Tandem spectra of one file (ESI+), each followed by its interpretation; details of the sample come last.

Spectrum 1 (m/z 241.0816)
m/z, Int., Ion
84.0444, 100, C4H6NO+
130.0499, 51, C5H8NO3+
241.0816, 34, C10H13N2O5+ (precursor)
70.0653, 4, 
195.0762, 3, 
-> Ion formula C10H13N2O5+; adduct and structure open. Likely class: Carboxylic acids and derivatives. Retention 2.8 min.
Structure candidates for C10H14N2O6 [M+H-H2O]+, most likely first: PyroGlu-Glu, O=C(O)CCC(NC(=O)C1CCC(=O)N1)C(=O)O (0.21) | O=C(O)CCC1N=C(O)C(CCC(=O)O)N=C1O (0.04) | NC(CCC(=O)O)C(=O)N1C(=O)CCC1C(=O)O (in silico) (0.03) | none of these (0.72)

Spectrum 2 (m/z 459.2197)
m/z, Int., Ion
244.1291, 100, C10H18N3O4+
70.0651, 15, C4H8N+
147.0766, 13, C5H11N2O3+
441.2087, 9, C18H29N6O7+
198.0876, 8, C8H12N3O3+
170.0925, 5, C7H12N3O2+
227.1026, 4, 
-> Likely formula C18H30N6O8 ([M+H]+, ion C18H31N6O8+). Likely class: Polypeptides. Retention 2.8 min.
Structure candidates for C18H30N6O8 [M+H]+, most likely first: NC(=O)CCC(N)C(=O)NC(CO)C(=O)N1CCCC1C(=O)NC(CCC(N)=O)C(=O)O (in silico) (0.14) | none of these (0.86)

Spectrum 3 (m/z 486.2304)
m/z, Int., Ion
244.1291, 100, C10H18N3O4+
132.0766, 15, C4H10N3O2+
147.0764, 13, C5H11N2O3+
243.1084, 9, C9H15N4O4+
70.0653, 7, C4H8N+
87.0553, 6, C3H7N2O+
226.0818, 6, C9H12N3O4+
227.1030, 3, 
244.1547, 3, 
-> Ion formula C19H32N7O8+; adduct and structure open. Likely class: Polypeptides. Retention 2.9 min.

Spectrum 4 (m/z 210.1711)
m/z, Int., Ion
193.1449, 100, C10H17N4+
151.1230, 69, C9H15N2+
124.0871, 45, C6H10N3+
210.1710, 43, C10H20N5+ (precursor)
141.1138, 19, C6H13N4+
122.0715, 10, C6H8N3+
176.1183, 8, 
84.0806, 4, C5H10N+
127.0981, 4, C5H11N4+
195.0115, 3, 
-> Likely formula C10H19N5 ([M+H]+, ion C10H20N5+). Retention 3.0 min.

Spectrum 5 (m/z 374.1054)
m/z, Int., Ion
356.0948, 100, C13H19NNaO9+
374.1053, 48, C13H21NNaO10+ (precursor)
338.0831, 15, 
253.0695, 15, 
314.0847, 13, C11H17NNaO8+
268.0788, 12, C10H15NNaO6+
294.0958, 11, C12H17NNaO6+
270.0953, 8, C10H17NNaO6+
92.0782, 7, 
185.0421, 6, C6H10NaO5+
276.0848, 5, 
176.0328, 4, 
325.6593, 4, 
251.1267, 3, 
-> Likely formula C13H21NO10 ([M+Na]+, ion C13H21NNaO10+). Likely class: Organooxygen compounds. Retention 3.3 min.
Structure candidates for C13H21NO10 [M+Na]+, most likely first: N-Acetyl-9-O-acetylneuraminic acid, CC(=O)NC1C(O)CC(O)(C(=O)O)OC1C(O)C(O)COC(C)=O (0.30) | CC(=O)NC1C(O)CC(O)(C(=O)O)OC1C(O)C(O)C(O)C(C)=O (0.11) | CC(=O)NC1C(O)CC(O)(C(=O)O)OC1C(O)C(CO)OC(C)=O (0.08) | CC(=O)NC1C(C(O)C(O)CO)OC(O)(C(=O)O)CC1(O)C(C)=O (0.07) | CC(=O)N(C(C)=O)C1C(O)CC(O)(C(=O)O)OC1C(O)C(O)CO (0.07) | none of these (0.37)

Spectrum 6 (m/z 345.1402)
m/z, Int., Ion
147.0765, 100, C5H11N2O3+
130.0501, 55, C5H8NO3+
102.0551, 33, C4H8NO2+
199.0716, 23, C8H11N2O4+
84.0444, 17, C4H6NO+
101.0709, 16, C4H9N2O+
171.0764, 15, C7H11N2O3+
181.0609, 12, C8H9N2O3+
216.0974, 9, C8H14N3O4+
126.0548, 8, C6H8NO2+
234.1095, 8, 
309.1195, 8, C13H17N4O5+
345.1400, 6, C13H21N4O7+ (precursor)
198.0874, 5, C8H12N3O3+
-> Likely formula C13H20N4O7 ([M+H]+, ion C13H21N4O7+). Likely class: Polypeptides. Retention 3.3 min.
Structure candidates, most likely first: Glu-Ser-Gln, NC(=O)CCC(NC(=O)C(CO)NC(=O)C(N)CCC(=O)O)C(=O)O as [M+H-H2O]+ (0.17) | NC(=O)CCC(NC(=O)C(CO)NC(=O)C1CCC(=O)N1)C(=O)O as [M+H]+ (in silico) (0.12) | none of these (0.71)

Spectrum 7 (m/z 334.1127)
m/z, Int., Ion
334.1125, 100, C13H20NO9+ (precursor)
182.0448, 86, C8H8NO4+
196.0604, 83, C9H10NO4+
179.0338, 80, C9H7O4+
316.1023, 56, C13H18NO8+
178.0499, 50, C9H8NO3+
256.0805, 35, 
238.0709, 29, C11H12NO5+
150.0551, 26, C8H8NO2+
274.0913, 23, C11H16NO7+
151.0385, 21, C8H7O3+
60.0446, 19, C2H6NO+
214.0705, 18, C9H12NO5+
298.0915, 18, C13H16NO7+
-> Ion formula C13H20NO9+; adduct and structure open. Retention 3.3 min.
Structure candidates, most likely first: 5-N-Acetyl-9-O-acetyl-2-deoxy-2,3-didehydro-neuraminic acid, CC(=O)NC1C(O)C=C(C(=O)O)OC1C(O)C(O)COC(C)=O as [M+H]+ (0.15) | N-Acetyl-9-O-acetylneuraminic acid, CC(=O)NC1C(O)CC(O)(C(=O)O)OC1C(O)C(O)COC(C)=O as [M+H-H2O]+ (0.10) | CC(=O)NC1C(O)CC2(OC(C)=O)OC1C(C(O)CO)OC2=O as [M+H]+ (0.05) | CC(=O)NC1C(O)CC2(O)OC1C(C(O)COC(C)=O)OC2=O as [M+H]+ (0.03) | none of these (0.67)

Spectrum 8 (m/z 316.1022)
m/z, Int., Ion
179.0338, 100, C9H7O4+
196.0606, 33, C9H10NO4+
151.0389, 29, C8H7O3+
316.1020, 28, C13H18NO8+ (precursor)
182.0445, 26, C8H8NO4+
178.0497, 23, C9H8NO3+
150.0549, 16, C8H8NO2+
60.0446, 14, C2H6NO+
197.0439, 11, C9H9O5+
256.0817, 9, C11H14NO6+
238.0710, 7, C11H12NO5+
134.0601, 7, C8H8NO+
298.0922, 6, C13H16NO7+
135.0444, 5, C8H7O2+
-> Ion formula C13H18NO8+; adduct and structure open. Retention 3.3 min.

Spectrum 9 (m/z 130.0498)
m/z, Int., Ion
84.0444, 100, C4H6NO+
84.0808, 28, 
97.0076, 27, 
130.0499, 20, C5H8NO3+ (precursor)
107.0008, 8, 
102.0221, 7, 
70.9418, 6, 
120.0235, 5, 
120.0325, 4, 
88.9523, 4, 
111.9685, 4, 
86.0059, 3, 
-> Ion formula C5H8NO3+; adduct and structure open. Likely class: Carboxylic acids and derivatives. Retention 3.8 min.
Structure candidates, most likely first: Pyroglutamic acid, O=C1CCC(C(=O)O)N1 as [M+H]+ (0.31) | glutamic acid, NC(CCC(=O)O)C(=O)O as [M+H-H2O]+ (0.11) | 4-hydroxy-2,3-dihydro-1H-pyrrole-2-carboxylic acid, O=C(O)C1CC(O)=CN1 as [M+H]+ (0.05) | none of these (0.53)

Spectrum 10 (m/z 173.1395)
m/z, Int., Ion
173.1399, 100, C7H17N4O+ (precursor)
114.0913, 69, C6H12NO+
156.1132, 53, C7H14N3O+
113.1072, 28, C6H13N2+
162.9691, 14, 
115.0869, 12, C5H11N2O+
90.9479, 12, 
131.1181, 10, C6H15N2O+
72.9373, 9, 
72.0808, 5, 
108.9588, 5, 
144.9589, 5, 
163.0050, 4, 
116.0705, 3, 
-> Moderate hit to Acetylagmatine, CC(=O)NCCCCN=C(N)N; C7H16N4O as [M+H]+. The formula is firmer than the structure. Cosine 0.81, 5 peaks. Retention 4.0 min.

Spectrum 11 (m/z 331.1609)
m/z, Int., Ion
116.0706, 100, C5H10NO2+
198.0872, 48, C8H12N3O3+
216.0978, 43, C8H14N3O4+
313.1504, 34, C13H21N4O5+
171.0765, 22, C7H11N2O3+
170.0923, 16, C7H12N3O2+
105.0658, 15, C3H9N2O2+
188.1029, 14, C7H14N3O3+
199.0717, 14, C8H11N2O4+
70.0651, 12, C4H8N+
60.0446, 9, C2H6NO+
126.0549, 8, C6H8NO2+
101.0711, 6, C4H9N2O+
203.1025, 6, C8H15N2O4+
-> Likely formula C13H22N4O6 ([M+H]+, ion C13H23N4O6+). Retention 4.2 min.
Structure candidates for C13H22N4O6 [M+H]+, most likely first: Ser-Gln-Pro, NC(=O)CCC(NC(=O)C(N)CO)C(=O)N1CCCC1C(=O)O (0.46) | none of these (0.54)

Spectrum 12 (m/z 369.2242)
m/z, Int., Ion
369.2241, 100, C16H29N6O4+ (precursor)
213.1233, 19, C10H17N2O3+
157.1084, 17, C6H13N4O+
254.1609, 17, C11H20N5O2+
352.1974, 8, C16H26N5O4+
351.2139, 8, C16H27N6O3+
70.0651, 7, C4H8N+
112.0869, 7, C5H10N3+
272.1714, 4, C11H22N5O3+
310.1749, 4, C13H22N6O3+•
333.2020, 4, 
195.1134, 3, C10H15N2O2+
237.1346, 2, C11H17N4O2+
209.1398, 2, C10H17N4O+
-> Ion formula C16H29N6O4+; adduct and structure open. Likely class: Polypeptides. Retention 4.4 min.

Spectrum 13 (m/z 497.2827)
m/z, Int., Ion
497.2835, 100, C21H37N8O6+ (precursor)
341.1821, 13, C15H25N4O5+
480.2558, 12, C21H34N7O6+
244.1288, 7, C10H18N3O4+
479.2719, 6, C21H35N8O5+
333.2028, 5, 
237.1345, 5, C11H17N4O2+
112.0870, 5, C5H10N3+
157.1081, 4, C6H13N4O+
70.0651, 4, C4H8N+
369.2247, 3, C16H29N6O4+
254.1616, 3, C11H20N5O2+
352.1989, 2, 
195.1131, 2, C10H15N2O2+
-> Likely formula C21H36N8O6 ([M+H]+, ion C21H37N8O6+). Retention 4.5 min.
Structure candidates for C21H36N8O6 [M+H]+, most likely first: N=C(N)NCCCC(N)C(=O)N1CCCC1C(=O)N1CCCC1C(=O)NC(CCC(N)=O)C(=O)O (in silico) (0.11) | none of these (0.89)

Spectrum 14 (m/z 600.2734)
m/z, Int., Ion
244.1291, 100, C10H18N3O4+
147.0765, 15, C5H11N2O3+
246.1196, 12, C8H16N5O4+
357.1517, 12, C13H21N6O6+
229.0935, 10, 
87.0553, 8, C3H7N2O+
115.0502, 8, C4H7N2O2+
340.1251, 7, C13H18N5O6+
243.1089, 7, C9H15N4O4+
70.0650, 6, C4H8N+
600.2737, 6, C23H38N9O10+ (precursor)
583.2493, 4, 
283.1033, 3, 
-> Likely formula C23H37N9O10 ([M+H]+, ion C23H38N9O10+). Likely class: Polypeptides. Retention 4.6 min.

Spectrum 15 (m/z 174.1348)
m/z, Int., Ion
174.1344, 100, C6H16N5O+ (precursor)
70.0652, 68, C4H8N+
157.1084, 56, C6H13N4O+
115.0866, 45, C5H11N2O+
60.0558, 34, 
112.0868, 13, C5H10N3+
114.1024, 11, C5H12N3+
98.0601, 9, 
132.0809, 9, 
90.9480, 5, 
140.0820, 5, 
148.9897, 4, 
-> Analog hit: Arginine | N=C(N)NCCCC(N)C(=O)O | [M+H]+ | delta -0.9840 | +HN -O. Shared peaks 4, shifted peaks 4. Ion C6H16N5O+, neutral C6H15N5O. Likely change: O replaced by NH (such as acid to amide). The scaffold is a hypothesis. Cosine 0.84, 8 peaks. Retention 5.0 min.

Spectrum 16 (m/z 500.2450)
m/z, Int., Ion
244.1291, 100, C10H18N3O4+
147.0766, 17, C5H11N2O3+
101.0709, 12, C4H9N2O+
70.0650, 8, C4H8N+
129.0656, 4, 
354.1782, 3, 
244.1548, 3, 
227.1027, 3, 
-> Likely formula C20H33N7O8 ([M+H]+, ion C20H34N7O8+). Likely class: Polypeptides. Retention 5.4 min.
Structure candidates for C20H33N7O8 [M+H]+, most likely first: NC(=O)CCC(N)C(=O)NC(CCC(N)=O)C(=O)N1CCCC1C(=O)NC(CCC(N)=O)C(=O)O (in silico) (0.15) | none of these (0.85)

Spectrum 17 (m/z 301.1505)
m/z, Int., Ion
116.0706, 100, C5H10NO2+
283.1400, 65, C12H19N4O4+
168.0768, 45, C7H10N3O2+
70.0652, 31, C4H8N+
173.0918, 22, C7H13N2O3+
186.1242, 17, C8H16N3O2+
129.1022, 13, C6H13N2O+
284.1249, 12, C12H18N3O5+
169.0606, 11, C7H9N2O3+
140.0819, 10, C6H10N3O+
186.0871, 7, C7H12N3O3+
301.1493, 7, C12H21N4O5+ (precursor)
141.0664, 6, C6H9N2O2+
83.0604, 5, C4H7N2+
-> Likely formula C12H20N4O5 ([M+H]+, ion C12H21N4O5+). Likely class: Polypeptides. Retention 5.6 min.
Structure candidates for C12H20N4O5 [M+H]+, most likely first: Gln-Gly-Pro, NC(=O)CCC(N)C(=O)NCC(=O)N1CCCC1C(=O)O (0.56) | none of these (0.44)

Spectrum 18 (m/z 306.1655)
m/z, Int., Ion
159.1128, 100, C7H15N2O2+
187.1078, 34, C8H15N2O3+
72.0809, 10, C4H10N+
288.1563, 7, C12H22N3O5+
120.0656, 6, C4H10NO3+
201.1229, 5, C9H17N2O3+
60.0445, 4, 
-> Likely formula C12H23N3O6 ([M+H]+, ion C12H24N3O6+). Likely class: Carboxylic acids and derivatives. Retention 5.7 min.
Structure candidates for C12H23N3O6 [M+H]+, most likely first: Ser-Val-Thr, CC(C)C(NC(=O)C(N)CO)C(=O)NC(C(=O)O)C(C)O (0.25) | none of these (0.75)

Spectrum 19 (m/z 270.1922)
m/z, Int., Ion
242.1972, 100, C11H24N5O+
157.1083, 64, C6H13N4O+
270.1923, 35, C12H24N5O2+ (precursor)
112.0869, 16, C5H10N3+
225.1703, 14, C11H21N4O+
70.0652, 14, C4H8N+
183.1494, 14, C10H19N2O+
211.1431, 5, 
140.0826, 4, C6H10N3O+
113.0709, 4, 
253.1639, 4, 
-> Ion formula probably C12H24N5O2+. Likely class: Carboxylic acids and derivatives. Retention 6.6 min.

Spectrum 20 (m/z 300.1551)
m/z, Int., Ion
157.0972, 100, C7H13N2O2+
185.0920, 80, C8H13N2O3+
70.0651, 43, C4H8N+
213.1232, 43, C10H17N2O3+
300.1550, 17, C13H22N3O5+ (precursor)
116.0706, 14, C5H10NO2+
60.0445, 6, C2H6NO+
282.1427, 3, 
-> Ion formula C13H22N3O5+; adduct and structure open. Likely class: Polypeptides. Retention 6.8 min.

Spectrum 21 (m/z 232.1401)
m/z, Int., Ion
232.1403, 100, C8H18N5O3+ (precursor)
215.1138, 15, C8H15N4O3+
70.0652, 11, C4H8N+
158.0924, 10, C6H12N3O2+
100.0505, 9, C3H6N3O+
173.0921, 8, C7H13N2O3+
116.0706, 8, C5H10NO2+
175.1189, 7, C6H15N4O2+
172.1081, 6, C7H14N3O2+
60.0559, 5, 
198.0876, 4, 
112.0869, 3, C5H10N3+
115.0866, 3, C5H11N2O+
197.1033, 3, C8H13N4O2+
-> Ion formula C8H18N5O3+; adduct and structure open. Retention 6.8 min.

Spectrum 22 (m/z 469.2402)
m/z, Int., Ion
244.1290, 100, C10H18N3O4+
127.0865, 60, C6H11N2O+
155.0814, 59, C7H11N2O2+
70.0651, 46, C4H8N+
208.1080, 30, C10H14N3O2+
469.2398, 26, C20H33N6O7+ (precursor)
323.1711, 25, C15H23N4O4+
252.1340, 24, C12H18N3O3+
147.0764, 23, C5H11N2O3+
451.2295, 21, C20H31N6O6+
315.1659, 18, C13H23N4O5+
341.1816, 15, C15H25N4O5+
181.0971, 12, C9H13N2O2+
209.0919, 11, C10H13N2O3+
-> Likely formula C20H32N6O7 ([M+H]+, ion C20H33N6O7+). Likely class: Polypeptides. Retention 6.8 min.
Structure candidates for C20H32N6O7 [M+H]+, most likely first: CC(NC(=O)C1CCCN1C(=O)C1CCCN1C(=O)CN)C(=O)NC(CCC(N)=O)C(=O)O (in silico) (0.21) | none of these (0.79)

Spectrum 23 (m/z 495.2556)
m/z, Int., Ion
341.1817, 100, C15H25N4O5+
155.0815, 68, C7H11N2O2+
127.0866, 30, C6H11N2O+
252.1341, 29, C12H18N3O3+
244.1290, 29, C10H18N3O4+
495.2547, 20, C22H35N6O7+ (precursor)
70.0651, 18, C4H8N+
147.0764, 5, C5H11N2O3+
195.1129, 4, C10H15N2O2+
224.1392, 4, C11H18N3O2+
349.1866, 4, C17H25N4O4+
438.2344, 3, 
-> Likely formula C22H34N6O7 ([M+H]+, ion C22H35N6O7+). Likely class: Polypeptides. Retention 6.8 min.
Structure candidates for C22H34N6O7 [M+H]+, most likely first: NCC(=O)N1CCCC1C(=O)N1CCCC1C(=O)N1CCCC1C(=O)NC(CCC(N)=O)C(=O)O (in silico) (0.23) | none of these (0.77)

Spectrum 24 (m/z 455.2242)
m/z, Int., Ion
127.0866, 100, C6H11N2O+
155.0815, 93, C7H11N2O2+
70.0652, 43, C4H8N+
301.1504, 43, C12H21N4O5+
455.2248, 26, C19H31N6O7+ (precursor)
252.1340, 16, C12H18N3O3+
380.1925, 15, C17H26N5O5+
226.1185, 13, C10H16N3O3+
398.2038, 10, C17H28N5O6+
269.1604, 10, 
284.1238, 8, C12H18N3O5+
204.0978, 5, C7H14N3O4+
438.1974, 3, 
-> Likely formula C19H30N6O7 ([M+H]+, ion C19H31N6O7+). Likely class: Polypeptides. Retention 6.8 min.
Structure candidates for C19H30N6O7 [M+H]+, most likely first: NCC(=O)N1CCCC1C(=O)N1CCCC1C(=O)NC(CCC(N)=O)C(=O)NCC(=O)O (in silico) (0.21) | none of these (0.79)

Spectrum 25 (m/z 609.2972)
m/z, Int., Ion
455.2243, 100, C19H31N6O7+
155.0815, 59, C7H11N2O2+
609.2974, 47, C26H41N8O9+ (precursor)
127.0865, 29, C6H11N2O+
252.1335, 19, C12H18N3O3+
70.0652, 19, C4H8N+
358.1723, 18, C14H24N5O6+
226.1182, 7, C10H16N3O3+
477.2444, 7, C22H33N6O6+
323.1721, 6, 
126.0550, 5, C6H8NO2+
243.1090, 4, C9H15N4O4+
534.2653, 4, C24H36N7O7+
244.1277, 4, 
-> Likely formula C26H40N8O9 ([M+H]+, ion C26H41N8O9+). Likely class: Polypeptides. Retention 6.9 min.
Structure candidates for C26H40N8O9 [M+H]+, most likely first: NCC(=O)N1CCCC1C(=O)N1CCCC1C(=O)N1CCCC1C(=O)NC(CCC(N)=O)C(=O)NCC(=O)NCC(=O)O (in silico) (0.20) | none of these (0.80)

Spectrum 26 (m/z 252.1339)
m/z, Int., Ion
155.0815, 100, C7H11N2O2+
127.0866, 80, C6H11N2O+
70.0652, 69, C4H8N+
252.1340, 38, C12H18N3O3+ (precursor)
195.1128, 27, C10H15N2O2+
126.0550, 9, C6H8NO2+
224.1391, 9, C11H18N3O2+
167.1179, 7, C9H15N2O+
98.0600, 5, C5H8NO+
-> Ion formula probably C12H18N3O3+. May be an in-source fragment of scan 22. Retention 6.9 min.

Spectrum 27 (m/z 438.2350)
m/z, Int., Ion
341.1817, 100, C15H25N4O5+
438.2345, 93, C20H32N5O6+ (precursor)
244.1290, 80, C10H18N3O4+
70.0651, 54, C4H8N+
127.0866, 36, C6H11N2O+
126.0549, 33, C6H8NO2+
195.1129, 25, C10H15N2O2+
147.0764, 18, C5H11N2O3+
155.0815, 15, C7H11N2O2+
98.0600, 15, C5H8NO+
167.1180, 10, C9H15N2O+
116.0705, 5, C5H10NO2+
227.1023, 4, C10H15N2O4+
110.0714, 4, 
-> Likely formula C20H31N5O6 ([M+H]+, ion C20H32N5O6+). Likely class: Polypeptides. Retention 6.9 min.
Structure candidates for C20H31N5O6 [M+H]+, most likely first: NC(=O)CCC(NC(=O)C1CCCN1C(=O)C1CCCN1C(=O)C1CCCN1)C(=O)O (in silico) (0.22) | none of these (0.78)

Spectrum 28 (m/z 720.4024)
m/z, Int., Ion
720.4041, 100, C33H54N9O9+ (precursor)
380.2288, 44, 
623.3510, 32, C28H47N8O8+
477.2817, 29, 
283.1762, 21, C13H23N4O3+
244.1291, 21, C10H18N3O4+
126.0549, 14, C6H8NO2+
526.2980, 14, C23H40N7O7+
129.1022, 12, C6H13N2O+
70.0651, 11, C4H8N+
195.1130, 9, C10H15N2O2+
186.1236, 7, C8H16N3O2+
98.0600, 6, C5H8NO+
80.0448, 5, 
-> Likely formula C33H53N9O9 ([M+H]+, ion C33H54N9O9+). Likely class: Polypeptides. Retention 6.9 min.
Structure candidates for C33H53N9O9 [M+H]+, most likely first: NCCCCC(NC(=O)CNC(=O)C1CCCN1C(=O)C1CCCN1C(=O)C1CCCN1)C(=O)N1CCCC1C(=O)NC(CCC(N)=O)C(=O)O (in silico) (0.19) | none of these (0.81)

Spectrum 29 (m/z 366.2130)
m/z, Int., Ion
155.0814, 100, C7H11N2O2+
212.1392, 76, C10H18N3O2+
127.0865, 66, C6H11N2O+
252.1340, 42, C12H18N3O3+
70.0651, 33, C4H8N+
115.0865, 14, C5H11N2O+
366.2131, 11, C17H28N5O4+ (precursor)
349.1873, 8, C17H25N4O4+
224.1389, 5, C11H18N3O2+
195.1131, 4, 
309.1925, 3, 
-> Likely formula C17H27N5O4 ([M+H]+, ion C17H28N5O4+). Likely class: Polypeptides. Retention 6.9 min.
Structure candidates for C17H27N5O4 [M+H]+, most likely first: NCC(=O)N1CCCC1C(=O)N1CCCC1C(=O)N1CCCC1C(N)=O (in silico) (0.20) | none of these (0.80)

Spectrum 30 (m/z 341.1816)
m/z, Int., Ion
244.1290, 100, C10H18N3O4+
341.1818, 88, C15H25N4O5+ (precursor)
70.0652, 59, C4H8N+
127.0866, 34, C6H11N2O+
116.0706, 33, C5H10NO2+
155.0815, 30, C7H11N2O2+
147.0764, 22, C5H11N2O3+
323.1713, 21, C15H23N4O4+
208.1080, 19, C10H14N3O2+
209.0921, 18, C10H13N2O3+
181.0971, 16, C9H13N2O2+
226.1184, 15, C10H16N3O3+
180.1132, 9, C9H14N3O+
126.0550, 8, C6H8NO2+
-> Ion formula C15H25N4O5+; adduct and structure open. Likely class: Polypeptides. Retention 6.9 min.

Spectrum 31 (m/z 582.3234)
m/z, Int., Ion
582.3246, 100, C26H44N7O8+ (precursor)
157.0972, 45, C7H13N2O2+
283.1764, 43, C13H23N4O3+
467.2614, 42, C21H35N6O6+
185.0920, 40, C8H13N2O3+
380.2296, 32, C18H30N5O4+
70.0652, 25, C4H8N+
129.1023, 18, C6H13N2O+
264.1340, 17, C13H18N3O3+
398.2383, 15, C18H32N5O5+
495.2925, 11, C23H39N6O6+
282.1446, 10, C13H20N3O4+
339.1653, 9, C15H23N4O5+
564.3121, 9, C26H42N7O7+
-> Likely formula C26H43N7O8 ([M+H]+, ion C26H44N7O8+). Likely class: Polypeptides. Retention 7.0 min.
Structure candidates for C26H43N7O8 [M+H]+, most likely first: NCCCCC(NC(=O)CNC(=O)C1CCCN1C(=O)C1CCCN1C(=O)C(N)CO)C(=O)N1CCCC1C(=O)O (in silico) (0.15) | none of these (0.85)

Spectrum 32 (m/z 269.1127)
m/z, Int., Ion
182.0812, 100, C9H12NO3+ (piece *NC(Cc1ccc(O)cc1)C(=O)O)
60.0446, 43, C2H6NO+
223.1075, 36, C11H15N2O3+
136.0757, 26, C8H10NO+ tyrosine immonium
165.0546, 23, C9H9O3+ (piece *C(Cc1ccc(O)cc1)C(=O)O)
269.1131, 18, C12H17N2O5+ (precursor)
70.0653, 13, 
84.0444, 5, 
251.1028, 4, C12H15N2O4+
178.0859, 3, C10H12NO2+
-> C12H16N2O5, seen as [M+H]+. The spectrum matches Ser-Tyr, NC(CO)C(=O)NC(Cc1ccc(O)cc1)C(=O)O (MSI level 2). Compound class: Carboxylic acids and derivatives. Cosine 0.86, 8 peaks. Retention 7.0 min.

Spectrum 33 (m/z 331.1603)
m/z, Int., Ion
244.1290, 100, C10H18N3O4+
157.0972, 63, C7H13N2O2+
185.0921, 53, C8H13N2O3+
70.0652, 50, C4H8N+
147.0764, 48, C5H11N2O3+
331.1609, 41, C13H23N4O6+ (precursor)
130.0498, 17, C5H8NO3+
84.0444, 11, C4H6NO+
101.0709, 10, C4H9N2O+
155.0816, 6, C7H11N2O2+
227.1024, 6, C10H15N2O4+
127.0868, 4, C6H11N2O+
313.1499, 4, C13H21N4O5+
60.0445, 4, C2H6NO+
-> Likely formula C13H22N4O6 ([M+H]+, ion C13H23N4O6+). Retention 7.1 min.
Structure candidates for C13H22N4O6 [M+H]+, most likely first: Ser-Pro-Gln, NC(=O)CCC(NC(=O)C1CCCN1C(=O)C(N)CO)C(=O)O (0.49) | none of these (0.51)

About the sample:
Organism: Homo sapiens
This injection: method: LC-MS/MS positive, data-dependent MS2 setting IE1; material: saliva
Data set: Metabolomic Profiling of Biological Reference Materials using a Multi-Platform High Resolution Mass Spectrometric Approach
Keywords: Metabolomics, Biofluid
